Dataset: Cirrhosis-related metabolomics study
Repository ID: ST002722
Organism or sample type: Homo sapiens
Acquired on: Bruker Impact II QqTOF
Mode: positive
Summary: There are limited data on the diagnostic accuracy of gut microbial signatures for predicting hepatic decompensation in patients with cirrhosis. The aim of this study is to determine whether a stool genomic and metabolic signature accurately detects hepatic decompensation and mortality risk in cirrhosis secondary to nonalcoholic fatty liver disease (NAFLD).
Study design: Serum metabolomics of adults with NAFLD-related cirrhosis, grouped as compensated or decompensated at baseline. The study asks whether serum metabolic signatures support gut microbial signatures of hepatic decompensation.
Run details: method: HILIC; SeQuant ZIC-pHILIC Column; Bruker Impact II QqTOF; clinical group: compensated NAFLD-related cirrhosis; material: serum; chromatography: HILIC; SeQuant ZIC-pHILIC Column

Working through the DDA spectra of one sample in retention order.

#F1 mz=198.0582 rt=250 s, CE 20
strong (>30%): 91.054 [C7H7+ (C2H5NO2S lost)] 93.070 [C7H9+ (C2H3NO2S lost)] 135.082 [C9H11O+ (HNOS lost)] 163.075 180.049 [C9H10NOS+ (H2O lost)] 198.057 [precursor]
medium (5-30%): 79.054 [C6H7+ (C3H5NO2S lost)]
Call: Tentative composition C9H12NO2S+. Estimated probability 0.75.

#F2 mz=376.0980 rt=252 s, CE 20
strong (>30%): 149.072 [C8H9N2O+ from *c1nc2cc(OC)ccc2[nH]1] 228.032
medium (5-30%): 181.074 198.078 210.022
Call: C17H17N3O5S, [M+H]+, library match (level 2). SMILES COc1ccc2[nH]c(S(=O)Cc3ncc(C(=O)O)c(OC)c3C)nc2c1

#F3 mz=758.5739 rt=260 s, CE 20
strong (>30%): 89.060 133.087 184.074 [C5H15NO4P+] 758.571 [precursor]
medium (5-30%): 87.043 [C4H7O2+] 87.080 [C5H11O+] 101.096 [C6H13O+] 103.076 [C5H11O2+] 115.113 [C7H15O+] 131.107 [C7H15O2+] 147.103 [C7H15O3+] 177.113 191.129 [C9H19O4+] 346.124
Call: Level 3: PC 34:2 | C42H80NO8P | [M+H]+.

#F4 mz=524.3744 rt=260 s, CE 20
strong (>30%): 104.107 [C5H14NO+] 184.074 [C5H15NO4P+] 522.356 524.372 [precursor]
medium (5-30%): 185.078
Call: Lipid: LPC 18:0 (C26H54NO7P, [M+H]+). Branching and the place of the chain on the backbone are not determined.

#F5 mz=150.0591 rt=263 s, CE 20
strong (>30%): 86.060 [C4H8NO+ (CH4OS lost)]
medium (5-30%): 87.064 90.038 [C3H8NS+ (C2H4O2 lost)] 92.050 136.040
weak (<5%): 108.046 [C3H10NOS+ (C2H2O lost)]
Call: Likely formula C5H11NO2S ([M+H]+, ion C5H12NO2S+). Estimated probability 0.98.

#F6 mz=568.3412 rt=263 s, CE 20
strong (>30%): 104.107 [C5H14NO+] 184.074 [C5H15NO4P+] 568.341 [precursor]
weak (<5%): 86.097 [C5H12N+] 105.111 153.067 [C5H14O3P+] 185.078 550.331 [C30H49NO6P+ (H2O lost)]
Call: Lipid: LPC 22:6 (C30H50NO7P, [M+H]+).

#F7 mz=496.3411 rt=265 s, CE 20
strong (>30%): 104.107 [C5H14NO+] 184.074 [C5H15NO4P+] 496.341 [precursor]
medium (5-30%): 478.332 [C24H49NO6P+ (H2O lost)]
weak (<5%): 185.078
Call: Lipid: LPC 16:0 (C24H50NO7P, [M+H]+).

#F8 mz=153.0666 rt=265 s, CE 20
strong (>30%): 92.050 [C6H6N+ (CH3NO2 lost)] 109.077 136.040 [C7H6NO2+ (NH3 lost)]
medium (5-30%): 67.029 70.065 80.050 [C5H6N+ (C2H3NO2 lost)] 82.065 86.060 95.014 [C5H3O2+ (C2H6N2 lost)] 100.076 108.045 [C6H6NO+ (CH3NO lost)] 128.072 137.043 153.067 [precursor]
Call: C7H8N2O2, [M+H]+: Cn1ccc(=O)c(C(N)=O)c1 or an isomer (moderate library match). Class: Organoheterocyclic compounds > Pyridines and derivatives.

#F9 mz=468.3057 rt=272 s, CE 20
strong (>30%): 104.107 [C5H14NO+] 184.073 [C5H15NO4P+] 414.297 [C19H45NO6P+ (C3H2O lost)] 468.309 [precursor]
medium (5-30%): 432.313 450.316
Call: Ion formula C22H47NO7P+; adduct and structure open. Likely class: Glycerophospholipids. Estimated probability 1.00.

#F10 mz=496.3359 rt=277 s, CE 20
strong (>30%): 104.107 [C5H14NO+] 184.074 [C5H15NO4P+] 496.341 [precursor]
medium (5-30%): 185.077 478.332 [C24H49NO6P+ (H2O lost)] 494.324
weak (<5%): 105.111
Call: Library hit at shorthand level: LPC 16:0 | C24H51NO7P | [M]+. The spectrum gives chain length, not branching or attachment site. (lysophosphatidylcholine)

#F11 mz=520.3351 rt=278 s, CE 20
strong (>30%): 104.107 [C5H14NO+] 184.074 [C5H15NO4P+] 520.342 [precursor]
weak (<5%): 185.078 502.333 [C26H49NO6P+ (H2O lost)]
Call: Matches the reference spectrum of LPC 18:2: C26H50NO7P, ion [M+H]+. Double-bond position and branching are not determined. Compound class: lysophosphatidylcholine.

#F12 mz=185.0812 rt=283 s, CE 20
strong (>30%): 79.054 [C6H7+ (C3H6O4 lost)] 85.029 [C4H5O2+ (C5H8O2 lost)] 93.071 [C7H9+ (C2H4O4 lost)] 107.050 [C7H7O+ (C2H6O3 lost)] 121.066 [C8H9O+ (CH2O2 + H2O lost)] 139.076 [C8H11O2+ (CH2O2 lost)] 166.050
medium (5-30%): 83.050 [C5H7O+ (C4H6O3 lost)] 91.054 [C7H7+ (C2H6O4 lost)] 149.060 [C9H9O2+ (2 H2O lost)]
Call: Ion formula C9H13O4+; adduct and structure open. Estimated probability 1.00.

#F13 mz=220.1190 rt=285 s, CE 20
strong (>30%): 85.029 [C4H5O2+ (C5H13NO3 lost)] 93.070 [C7H9+ (C2H9NO5 lost)] 107.050 [C7H7O+ (C2H11NO4 lost)] 121.066 [C8H9O+ (CH9NO4 lost)] 139.076 [C8H11O2+ (CH7NO3 lost)] 149.061 [C9H9O2+ (H9NO3 lost)] 167.071 [C9H11O3+ (2 H2O + NH3 lost)] 185.082 [C9H13O4+ (H2O + NH3 lost)]
medium (5-30%): 79.054 [C6H7+ (C3H11NO5 lost)] 103.039 [C4H7O3+ (C5H11NO2 lost)] 122.069 150.063 186.085 203.093 [C9H15O5+ (NH3 lost)]
Call: Likely formula C9H14O5 ([M+NH4]+, ion C9H18NO5+). Estimated probability 0.98.

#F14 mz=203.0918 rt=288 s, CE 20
strong (>30%): 79.054 [C6H7+ (C3H8O5 lost)] 85.029 [C4H5O2+ (C5H10O3 lost)] 93.069 [C7H9+ (C2H6O5 lost)] 107.050 [C7H7O+ (C2H8O4 lost)] 121.066 [C8H9O+ (CH6O4 lost)] 139.077 [C8H11O2+ (CH2O2 + H2O lost)] 149.062 [C9H9O2+ (3 H2O lost)]
medium (5-30%): 167.072 [C9H11O3+ (2 H2O lost)]
Call: Tentative composition C9H15O5+. Estimated probability 0.89. Possibly an in-source product of F13.

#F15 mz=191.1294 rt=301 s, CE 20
strong (>30%): 95.086 [C7H11+ (C2H8O4 lost)] 137.097 [C9H13O+ (3 H2O lost)]
medium (5-30%): 67.054 [C5H7+ (C4H12O4 lost)] 69.033 [C4H5O+ (C5H14O3 lost)] 71.049 [C4H7O+ (C5H12O3 lost)] 91.054 [C7H7+ (C2H12O4 lost)] 93.070 [C7H9+ (C2H10O4 lost)] 98.060 109.102 [C8H13+ (CH6O4 lost)] 119.087 [C9H11+ (H8O4 lost)] 130.067
Call: Likely formula C9H18O4 ([M+H]+, ion C9H19O4+). Estimated probability 0.92.

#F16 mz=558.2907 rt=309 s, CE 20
strong (>30%): 347.221 [C21H31O4+]
medium (5-30%): 165.093 [C10H13O2+] 329.212 [C21H29O3+] 348.225 558.294 [precursor]
Call: Likely formula C27H40O11 ([M+NH4]+, ion C27H44NO11+). Estimated probability 0.94.

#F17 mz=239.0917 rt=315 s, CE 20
strong (>30%): 85.029 [C4H5O2+ (C8H10O3 lost)] 179.071 [C10H11O3+ (C2H4O2 lost)] 193.086 [C11H13O3+ (CH2O2 lost)] 239.091 [precursor]
medium (5-30%): 101.060 [C5H9O2+ (C7H6O3 lost)] 103.039 [C4H7O3+ (C8H8O2 lost)] 105.034 [C7H5O+ (C5H10O4 lost)] 145.051 [C6H9O4+ (C6H6O lost)] 165.055 [C9H9O3+ (C3H6O2 lost)] 180.072 194.090 221.081 [C12H13O4+ (H2O lost)]
Call: Likely formula C12H14O5 ([M+H]+, ion C12H15O5+). Estimated probability 0.86.

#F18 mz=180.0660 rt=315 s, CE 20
strong (>30%): 105.034 [C7H5O+ (C2H5NO2 lost)]
medium (5-30%): 77.039 [C6H5+ (C3H5NO3 lost)] 95.049 [C6H7O+ (C3H3NO2 lost)] 105.045 106.037
Call: Ion formula C9H10NO3+; adduct and structure open. Likely class: Benzene and substituted derivatives. Estimated probability 1.00.

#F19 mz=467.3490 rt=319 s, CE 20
strong (>30%): 414.301 [C26H40NO3+ (2 H2O + NH3 lost)] 432.312 [C26H42NO4+ (H2O + NH3 lost)]
medium (5-30%): 104.107 184.074 339.269 415.306 416.308 433.314 450.322 [C26H44NO5+ (NH3 lost)] 451.325
weak (<5%): 76.040 [C2H6NO2+]
Call: Formula C26H43NO5, ion [M+NH4]+. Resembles Glycoursodeoxycholic acid (CC(CCC(=O)NCC(=O)O)C1CCC2C3C(O)CC4CC(O)CCC4(C)C3CCC12C) but not peak for peak; possibly an isomer. Class: Steroids and steroid derivatives.

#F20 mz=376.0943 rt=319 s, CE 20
strong (>30%): 149.072 [C8H9N2O+ from *c1nc2cc(OC)ccc2[nH]1] 228.032
medium (5-30%): 135.068 150.076 179.027 [C8H7N2OS+ (C9H11NO4 lost)] 181.075 198.076 [C9H12NO4+ (C8H6N2OS lost)] 210.021
Call: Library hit: COc1ccc2[nH]c(S(=O)Cc3ncc(C(=O)O)c(OC)c3C)nc2c1; C17H17N3O5S; [M+H]+.

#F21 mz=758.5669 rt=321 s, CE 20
strong (>30%): 89.060 184.074 [C5H15NO4P+] 758.568 [precursor]
medium (5-30%): 87.045 [C4H7O2+] 101.060 [C5H9O2+] 101.096 [C6H13O+] 103.075 [C5H11O2+] 133.087 147.103 [C7H15O3+] 177.112 191.128 [C9H19O4+] 756.555
weak (<5%): 115.112 [C7H15O+] 117.091 [C6H13O2+]
Call: Likely formula C42H80NO8P ([M+H]+, ion C42H81NO8P+). Likely class: Glycerophospholipids. Estimated probability 0.91.

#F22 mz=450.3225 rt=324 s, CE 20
strong (>30%): 414.301 [C26H40NO3+ (2 H2O lost)] 432.313 [C26H42NO4+ (H2O lost)]
medium (5-30%): 76.040 158.083 [C7H12NO3+] 321.259 [C24H33+ (C2H11NO5 lost)] 339.268 [C24H35O+ (C2H9NO4 lost)] 415.304 433.315 450.322 [precursor]
weak (<5%): 416.307
Call: C26H43NO5, seen as [M+H]+. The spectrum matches Glycoursodeoxycholic acid, CC(CCC(=O)NCC(=O)O)C1CCC2C3C(O)CC4CC(O)CCC4(C)C3CCC12C (MSI level 2). The spectrum does not separate it from Glycohyodeoxycholic acid (CC(CCC(=O)NCC(=O)O)C1CCC2C3CC(O)C4CC(O)CCC4(C)C3CCC12C). (Lipids and lipid-like molecules / Steroids and steroid derivatives)

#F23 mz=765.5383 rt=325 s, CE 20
strong (>30%): 89.060 103.076 [C5H11O2+] 133.088 147.103 [C7H15O3+] 177.113
medium (5-30%): 87.081 [C5H11O+] 101.060 [C5H9O2+] 101.097 [C6H13O+] 115.113 [C7H15O+] 129.091 [C7H13O2+] 131.109 [C7H15O2+] 145.123 [C8H17O2+] 159.140 [C9H19O2+] 191.129 [C9H19O4+]
Call: Ion formula C42H79NaO8P+; adduct and structure open. This ion alone may not settle the call. Estimated probability 0.94.

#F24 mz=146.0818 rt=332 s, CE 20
strong (>30%): 86.060 [C4H8NO+ from *CCNC(C)=O]
medium (5-30%): 87.045 [C4H7O2+ from *CCCC(=O)O] 87.064
Call: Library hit: 4-acetamidobutanoate; C6H11NO3; [M+H]+; C(CCC(=O)O)NC(C)=O. Stereochemistry is not determined. Class: Organic acids and derivatives > Carboxylic acids and derivatives.

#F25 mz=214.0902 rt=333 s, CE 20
strong (>30%): 136.077 [C8H10NO+ (C2H6OS lost)] 151.100
medium (5-30%): 121.090 122.096 137.080 150.093 [C9H12NO+ (CH4OS lost)] 152.104
Call: Likely formula C10H15NO2S ([M+H]+, ion C10H16NO2S+). Likely class: Pyridines and derivatives. Estimated probability 0.97.
Possible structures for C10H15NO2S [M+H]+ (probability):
- 4-methoxy-3,5-dimethyl-2-(methylsulfinylmethyl)pyridine, COc1c(C)cnc(CS(C)=O)c1C: 45%
- something else: 55%

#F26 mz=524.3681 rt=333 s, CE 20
strong (>30%): 104.107 [C5H14NO+] 184.074 [C5H15NO4P+] 522.357 524.372 [precursor]
medium (5-30%): 185.078
weak (<5%): 105.111
Call: C26H54NO7P, [M+H]+: LPC 18:0 or an isomer (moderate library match). Branching and the place of the chain on the backbone are not determined. (lysophosphatidylcholine)

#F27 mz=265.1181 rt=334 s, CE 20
strong (>30%): 84.044 [C4H6NO+ (C9H11NO3 lost)] 91.055 [C7H7+ benzyl/tropylium] 130.051 [C5H8NO3+ from *C(CCC(N)=O)C(=O)O]
medium (5-30%): 129.067 [C5H9N2O2+ (C8H8O2 lost)] 131.054 136.077 [C8H10NO+ from *NC(=O)Cc1ccccc1] 147.077 [C5H11N2O3+ from *NC(CCC(N)=O)C(=O)O]
weak (<5%): 101.071 [C4H9N2O+ (C9H8O3 lost)]
Call: Level 2: Phenylacetylglutamine | C13H16N2O4 | [M+H]+ | NC(=O)CCC(NC(=O)Cc1ccccc1)C(=O)O. Belongs to Organic acids and derivatives > Carboxylic acids and derivatives.

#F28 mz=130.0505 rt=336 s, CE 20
strong (>30%): 84.045 [C4H6NO+ (CH2O2 lost)]
medium (5-30%): 83.062 86.097 130.051 [precursor]
Call: Ion formula C5H8NO3+; adduct and structure open. May be an in-source fragment. Estimated probability 0.96.

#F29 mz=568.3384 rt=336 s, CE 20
strong (>30%): 104.107 [C5H14NO+] 184.074 [C5H15NO4P+] 568.341 [precursor]
weak (<5%): 86.097 [C5H12N+] 105.110 185.077 550.330 [C30H49NO6P+ (H2O lost)]
Call: [M+H]+ of LPC 22:6, C30H50NO7P (rule-based lipid annotation). The chain is known only by its carbons and double bonds.

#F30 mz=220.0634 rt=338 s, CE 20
strong (>30%): 84.044 [C4H6NO+ (C4H8O3S lost)] 88.040 [C3H6NO2+ (C5H8O2S lost)] 130.051 [C5H8NO3+ (C3H6OS lost)]
medium (5-30%): 91.054 [C7H7+ (CH7NO4S lost)]
Call: Likely formula C8H13NO4S ([M+H]+, ion C8H14NO4S+). Likely class: Carboxylic acids and derivatives. Estimated probability 0.96.
Possible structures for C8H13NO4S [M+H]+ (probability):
- N-acetylalliin, C=CCS(=O)CC(NC(C)=O)C(=O)O: 13%
- something else: 87%

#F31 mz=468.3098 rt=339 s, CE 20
strong (>30%): 104.107 [C5H14NO+] 184.074 [C5H15NO4P+] 468.310 [precursor]
medium (5-30%): 337.254 [C17H38O4P+ (C5H9NO3 lost)] 412.286 [C19H43NO6P+ (C3H4O lost)] 413.293 430.296 [C19H45NO7P+ (C3H2 lost)] 450.302 [C22H45NO6P+ (H2O lost)]
weak (<5%): 86.097 [C5H12N+] 185.076 319.242 [C17H36O3P+ (C5H11NO4 lost)] 431.299 448.308 466.324
Call: Lipid: LPC 14:0 (C22H46NO7P, [M+H]+). The spectrum gives chain length, not branching or attachment site.

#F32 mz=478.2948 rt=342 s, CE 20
strong (>30%): 104.107 [C5H14NO+] 337.274 [C21H37O3+ (C2H8NO4P lost)] 339.289 [C21H39O3+ (C2H6NO4P lost)] 478.294 [precursor]
medium (5-30%): 98.985 [H4O4P+] 155.011 [C3H8O5P+] 184.074 306.279 [C20H36NO+ (C3H9O6P lost)] 338.276 340.292 341.305 [C21H41O3+ (C2H4NO4P lost)] 361.271 460.286 [C23H43NO6P+ (H2O lost)] 462.298
Call: Ion formula C23H45NO7P+; adduct and structure open. Likely class: Glycerophospholipids. Estimated probability 0.98.

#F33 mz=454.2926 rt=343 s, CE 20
strong (>30%): 313.274 [C19H37O3+ (C2H8NO4P lost)] 454.294 [precursor]
medium (5-30%): 104.108 155.012 311.257 [C19H35O3+ (C2H10NO4P lost)] 314.277 337.273 339.290 393.240 [C19H38O6P+ (C2H7NO lost)] 417.236 419.258 [C21H40O6P+ (H2O + NH3 lost)] 436.283 [C21H43NO6P+ (H2O lost)]
Call: [M+H]+ of LPE 16:0, C21H44NO7P (rule-based lipid annotation). Branching and the place of the chain on the backbone are not determined.
